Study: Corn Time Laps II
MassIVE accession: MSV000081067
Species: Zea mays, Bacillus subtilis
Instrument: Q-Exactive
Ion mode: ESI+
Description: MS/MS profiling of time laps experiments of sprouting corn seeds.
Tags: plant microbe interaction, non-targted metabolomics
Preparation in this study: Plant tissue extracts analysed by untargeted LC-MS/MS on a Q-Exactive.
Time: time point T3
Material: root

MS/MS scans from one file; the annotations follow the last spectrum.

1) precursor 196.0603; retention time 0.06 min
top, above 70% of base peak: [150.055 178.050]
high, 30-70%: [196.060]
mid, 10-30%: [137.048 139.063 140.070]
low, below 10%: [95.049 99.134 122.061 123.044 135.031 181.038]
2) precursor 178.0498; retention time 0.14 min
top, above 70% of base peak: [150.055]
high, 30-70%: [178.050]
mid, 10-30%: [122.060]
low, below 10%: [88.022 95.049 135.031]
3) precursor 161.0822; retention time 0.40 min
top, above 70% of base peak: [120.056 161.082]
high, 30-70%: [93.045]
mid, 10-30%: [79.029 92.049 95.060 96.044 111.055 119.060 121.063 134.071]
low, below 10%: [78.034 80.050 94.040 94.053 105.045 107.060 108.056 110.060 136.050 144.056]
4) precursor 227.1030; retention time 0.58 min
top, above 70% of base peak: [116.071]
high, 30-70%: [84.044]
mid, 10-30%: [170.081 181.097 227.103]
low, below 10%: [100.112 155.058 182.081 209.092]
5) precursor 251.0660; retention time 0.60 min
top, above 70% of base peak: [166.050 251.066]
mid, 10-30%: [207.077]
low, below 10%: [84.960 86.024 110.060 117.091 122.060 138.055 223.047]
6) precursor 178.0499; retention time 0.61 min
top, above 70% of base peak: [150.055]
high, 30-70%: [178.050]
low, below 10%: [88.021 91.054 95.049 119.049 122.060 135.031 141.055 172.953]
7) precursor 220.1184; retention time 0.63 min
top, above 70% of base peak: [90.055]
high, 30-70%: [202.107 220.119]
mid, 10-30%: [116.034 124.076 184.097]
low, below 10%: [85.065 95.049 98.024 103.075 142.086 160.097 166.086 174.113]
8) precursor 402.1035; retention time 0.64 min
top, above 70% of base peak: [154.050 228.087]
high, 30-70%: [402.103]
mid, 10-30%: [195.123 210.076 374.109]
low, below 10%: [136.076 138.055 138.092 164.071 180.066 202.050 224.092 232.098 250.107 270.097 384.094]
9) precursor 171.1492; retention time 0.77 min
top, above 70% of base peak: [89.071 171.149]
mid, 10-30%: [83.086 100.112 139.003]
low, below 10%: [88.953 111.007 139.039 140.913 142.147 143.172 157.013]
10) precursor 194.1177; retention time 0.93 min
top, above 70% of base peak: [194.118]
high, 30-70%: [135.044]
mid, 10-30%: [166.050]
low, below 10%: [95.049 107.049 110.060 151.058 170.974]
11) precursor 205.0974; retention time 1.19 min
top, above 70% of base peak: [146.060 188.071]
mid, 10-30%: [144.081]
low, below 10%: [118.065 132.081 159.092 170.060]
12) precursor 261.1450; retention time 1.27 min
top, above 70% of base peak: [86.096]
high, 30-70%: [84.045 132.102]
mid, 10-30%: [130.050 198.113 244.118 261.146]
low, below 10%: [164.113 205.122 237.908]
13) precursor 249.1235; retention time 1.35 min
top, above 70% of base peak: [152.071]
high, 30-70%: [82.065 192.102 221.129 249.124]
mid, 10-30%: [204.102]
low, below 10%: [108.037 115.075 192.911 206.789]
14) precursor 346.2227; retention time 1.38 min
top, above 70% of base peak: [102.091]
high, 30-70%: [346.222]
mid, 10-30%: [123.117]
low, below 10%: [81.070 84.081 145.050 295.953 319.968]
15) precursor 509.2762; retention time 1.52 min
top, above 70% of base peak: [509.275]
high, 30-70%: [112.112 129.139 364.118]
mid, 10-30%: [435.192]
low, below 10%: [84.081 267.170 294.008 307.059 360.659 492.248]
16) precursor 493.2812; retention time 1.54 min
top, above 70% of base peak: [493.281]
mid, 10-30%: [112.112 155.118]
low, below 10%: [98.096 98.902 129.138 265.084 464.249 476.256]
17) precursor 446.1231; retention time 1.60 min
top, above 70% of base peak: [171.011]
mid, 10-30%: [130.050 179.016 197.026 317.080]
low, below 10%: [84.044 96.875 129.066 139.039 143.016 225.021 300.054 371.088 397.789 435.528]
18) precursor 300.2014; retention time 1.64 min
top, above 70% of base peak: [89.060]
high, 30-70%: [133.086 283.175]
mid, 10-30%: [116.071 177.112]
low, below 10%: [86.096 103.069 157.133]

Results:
1 (196.0603): Ion C9H10NO4+, likely [M+H]+ of C9H9NO4; structure open.
Chance of each structure for C9H9NO4 [M+H]+: 2-Hydroxy-7-methoxy-2H-1,4-benzoxazin-3(4H)-one, COc1ccc2c(c1)OC(O)C(=O)N2 (0.55); other (0.45)
Fragment ions: m/z 196.060 C9H10NO4+ precursor; m/z 178.050 C9H8NO3+ (H2O lost); m/z 150.055 C8H8NO2+ (CH2O2 lost); m/z 140.070 C7H10NO2+ (C2O2 lost); m/z 139.063 C7H9NO2+•; m/z 137.048 C7H7NO2+•; m/z 123.044 C7H7O2+ (C2H3NO2 lost)
2 (178.0498): Ion formula C9H8NO3+; adduct and structure open. Estimated probability 1.00.
Fragment ions: m/z 178.050 C9H8NO3+ precursor; m/z 150.055 C8H8NO2+ (CO lost); m/z 122.060 C7H8NO+ (C2O2 lost); m/z 95.049 C6H7O+ (C3HNO2 lost)
3 (161.0822): Ion formula C8H9N4+; adduct and structure open.
Fragment ions: m/z 161.082 C8H9N4+ precursor; m/z 134.071 C7H8N3+ (HCN lost); m/z 121.063 C6H7N3+•; m/z 120.056 C6H6N3+ (C2H3N lost); m/z 119.060 C7H7N2+ (CH2N2 lost); m/z 108.056 C5H6N3+ (C3H3N lost); m/z 107.060 C6H7N2+ (C2H2N2 lost); m/z 95.060 C5H7N2+ (C3H2N2 lost); m/z 94.040 C4H4N3+ (C4H5N lost); m/z 93.045 C5H5N2+ (C3H4N2 lost); m/z 92.049 C6H6N+ (C2H3N3 lost); m/z 79.029 C4H3N2+ (C4H6N2 lost)
4 (227.1030): Ion formula C10H15N2O4+; adduct and structure open. May be an in-source fragment. Estimated probability 1.00.
Fragment ions: m/z 227.103 C10H15N2O4+ precursor; m/z 209.092 C10H13N2O3+ (H2O lost); m/z 181.097 C9H13N2O2+ (CH2O2 lost); m/z 170.081 C8H12NO3+ (C2H3NO lost); m/z 116.071 C5H10NO2+; m/z 84.044 C4H6NO+
5 (251.0660): Ion formula probably C11H11N2O5+. May be an in-source fragment.
Fragment ions: m/z 251.066 C11H11N2O5+ precursor; m/z 207.077 C10H11N2O3+ (CO2 lost); m/z 166.050 C8H8NO3+ (C3H3NO2 lost); m/z 138.055 C7H8NO2+; m/z 86.024 C3H4NO2+
6 (178.0499): Ion formula C9H8NO3+; adduct and structure open. Estimated probability 1.00.
Fragment ions: m/z 178.050 C9H8NO3+ precursor; m/z 150.055 C8H8NO2+ (CO lost); m/z 122.060 C7H8NO+ (C2O2 lost); m/z 119.049 C8H7O+ (CHNO2 lost); m/z 95.049 C6H7O+ (C3HNO2 lost)
7 (220.1184): [M+H]+ of pantothenic acid (C9H17NO5); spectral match. CC(C)(CO)C(O)C(=O)NCCC(=O)O.
Fragment ions: m/z 220.119 C9H18NO5+ precursor; m/z 202.107 C9H16NO4+ (H2O lost); m/z 184.097 C9H14NO3+ (2 H2O lost); m/z 174.113 C8H16NO3+ (CH2O2 lost); m/z 166.086 C9H12NO2+ (3 H2O lost); m/z 160.097 C7H14NO3+ (*CNC(=O)C(O)C(C)(C)CO); m/z 142.086 C7H12NO2+ (C2H6O3 lost); m/z 124.076 C7H10NO+ (C2H8O4 lost); m/z 116.034 C4H6NO3+ (*C(=O)NCCC(=O)O); m/z 103.075 C5H11O2+ (*C(O)C(C)(C)CO); m/z 98.024 C4H4NO2+; m/z 95.049 C6H7O+; m/z 90.055 C3H8NO2+; m/z 85.065 C5H9O+
8 (402.1035): Level 4: C16H20NO11+.
Fragment ions: m/z 402.103 C16H20NO11+ precursor; m/z 384.094 C16H18NO10+ (H2O lost); m/z 374.109 C15H20NO10+ (CO lost); m/z 270.097 C12H16NO6+; m/z 228.087 C10H14NO5+; m/z 210.076 C10H12NO4+; m/z 180.066 C9H10NO3+; m/z 164.071 C9H10NO2+; m/z 154.050 C7H8NO3+; m/z 138.092 C8H12NO+
9 (171.1492): Ion C9H19N2O+, likely [M+H]+ of C9H18N2O; structure open. Estimated probability 0.91.
Chance of each structure for C9H18N2O [M+H]+: 2-amino-N-cyclohexylpropanamide, CC(N)C(=O)NC1CCCCC1 (0.04); 2-(methylamino)-N-(1-methylcyclopentyl)acetamide, CNCC(=O)NC1(C)CCCC1 (0.04); 1-Cyclohexyl-3-ethylurea, CCNC(=O)NC1CCCCC1 (0.04); other (0.88)
Fragment ions: m/z 171.149 C9H19N2O+ precursor; m/z 100.112 C6H14N+ (C3H5NO lost); m/z 89.071 C3H9N2O+ (C6H10 lost); m/z 83.086 C6H11+ (C3H8N2O lost)
10 (194.1177): Ion formula C11H16NO2+; adduct and structure open.
Fragment ions: m/z 194.118 C11H16NO2+ precursor; m/z 135.044 C8H7O2+ (C3H9N lost); m/z 107.049 C7H7O+ (C4H9NO lost)
11 (205.0974): Neutral formula C11H12N2O2 ([M+H]+); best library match Tryptophan, SMILES NC(Cc1c[nH]c2ccccc12)C(=O)O. Alternative with the same formula: O=C(O)CNCc1c[nH]c2ccccc12.
Fragment ions: m/z 188.071 C11H10NO2+ (NH3 lost); m/z 170.060 C11H8NO+ (H2O + NH3 lost); m/z 159.092 C10H11N2+ (CH2O2 lost); m/z 146.060 C9H8NO+ (C2H5NO lost); m/z 144.081 C10H10N+ (CH3NO2 lost); m/z 132.081 C9H10N+ (C2H3NO2 lost); m/z 118.065 C8H8N+ (C3H5NO2 lost)
12 (261.1450): C11H20N2O5, seen as [M+H]+. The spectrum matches gamma-Glutamylleucine, CC(C)CC(N=C(O)CCC(N)C(=O)O)C(=O)O (MSI level 2). Isomers are not excluded.
Fragment ions: m/z 261.146 C11H21N2O5+ precursor; m/z 244.118 C11H18NO5+ (NH3 lost); m/z 198.113 C10H16NO3+ (CH5NO2 lost); m/z 132.102 C6H14NO2+; m/z 130.050 C5H8NO3+; m/z 86.096 C5H12N+; m/z 84.045 C4H6NO+
13 (249.1235): Ion C13H17N2O3+, likely [M+H]+ of C13H16N2O3; structure open. Estimated probability 0.76.
Fragment ions: m/z 249.124 C13H17N2O3+ precursor; m/z 221.129 C12H17N2O2+ (CO lost); m/z 204.102 C12H14NO2+ (CH3NO lost); m/z 192.102 C11H14NO2+ (C2H3NO lost); m/z 152.071 C8H10NO2+ (C5H7NO lost); m/z 115.075 C6H11O2+; m/z 82.065 C5H8N+
14 (346.2227): Ion C17H32NO6+, likely [M+H]+ of C17H31NO6; structure open.
Chance of each structure for C17H31NO6 [M+H]+: CC1(C)CC(OC(=O)CCC(=O)OCCO)CC(C)(C)N1CCO (in silico) (0.16); CC1(C)CC(OCCOC(=O)CCC(=O)O)CC(C)(C)N1CCO (in silico) (0.05); other (0.79)
Fragment ions: m/z 346.222 C17H32NO6+ precursor; m/z 123.117 C9H15+; m/z 102.091 C5H12NO+
15 (509.2762): Ion C28H37N4O5+, likely [M+H]+ of C28H36N4O5; structure open.
Fragment ions: m/z 509.275 C28H37N4O5+ precursor; m/z 492.248 C28H34N3O5+ (NH3 lost); m/z 435.192 C25H27N2O5+ (C3H10N2 lost); m/z 364.118 C21H18NO5+; m/z 307.059 C18H11O5+; m/z 267.170 C14H23N2O3+; m/z 129.139 C7H17N2+; m/z 112.112 C7H14N+; m/z 84.081 C5H10N+
16 (493.2812): Ion C28H37N4O4+, likely [M+H]+ of C28H36N4O4; structure open.
Chance of each structure for C28H36N4O4 [M+H]+: O=C1C2c3cc(ccc3OC2c2ccc(O)cc2)C2CC(O)=NCCCN1CCCCNCCCN2 (0.27); O=C1CC2NCCCNCCCCN(CCCN1)C(=O)C=Cc1ccc(O)c(c1)Oc1ccc2cc1 (0.10); O=C1CC2NCCCNCCCCN(CCCN1)C(=O)C1c3c(cccc32)OC1c1ccc(O)cc1 (0.06); other (0.57)
Fragment ions: m/z 493.281 C28H37N4O4+ precursor; m/z 476.256 C28H34N3O4+ (NH3 lost); m/z 265.084 C15H11N3O2+•; m/z 155.118 C8H15N2O+; m/z 129.138 C7H17N2+; m/z 112.112 C7H14N+; m/z 98.096 C6H12N+
17 (446.1231): Ion C17H24N3O9S+, likely [M+H]+ of C17H23N3O9S; structure open. Estimated probability 1.00.
Chance of each structure for C17H23N3O9S [M+H]+: COc1cc(O)cc(SCC(NC(=O)CCC(N)C(=O)O)C(=O)NCC(=O)O)c1O (0.07); Cc1c(O)cc(O)c(O)c1SCC(NC(=O)CCC(N)C(=O)O)C(=O)NCC(=O)O (in silico) (0.04); Cc1cc(O)c(O)c(O)c1SCC(NC(=O)CCC(N)C(=O)O)C(=O)NCC(=O)O (in silico) (0.04); Cc1c(SCC(NC(=O)CCC(N)C(=O)O)C(=O)NCC(=O)O)cc(O)c(O)c1O (in silico) (0.03); other (0.82)
Fragment ions: m/z 317.080 C12H17N2O6S+; m/z 300.054 C12H14NO6S+; m/z 197.026 C9H9O3S+; m/z 179.016 C9H7O2S+; m/z 171.011 C7H7O3S+; m/z 130.050 C5H8NO3+; m/z 129.066 C5H9N2O2+
18 (300.2014): Ion formula C12H30NO7+; adduct and structure open. Estimated probability 1.00.
Fragment ions: m/z 283.175 C12H27O7+ (NH3 lost); m/z 133.086 C6H13O3+; m/z 89.060 C4H9O2+
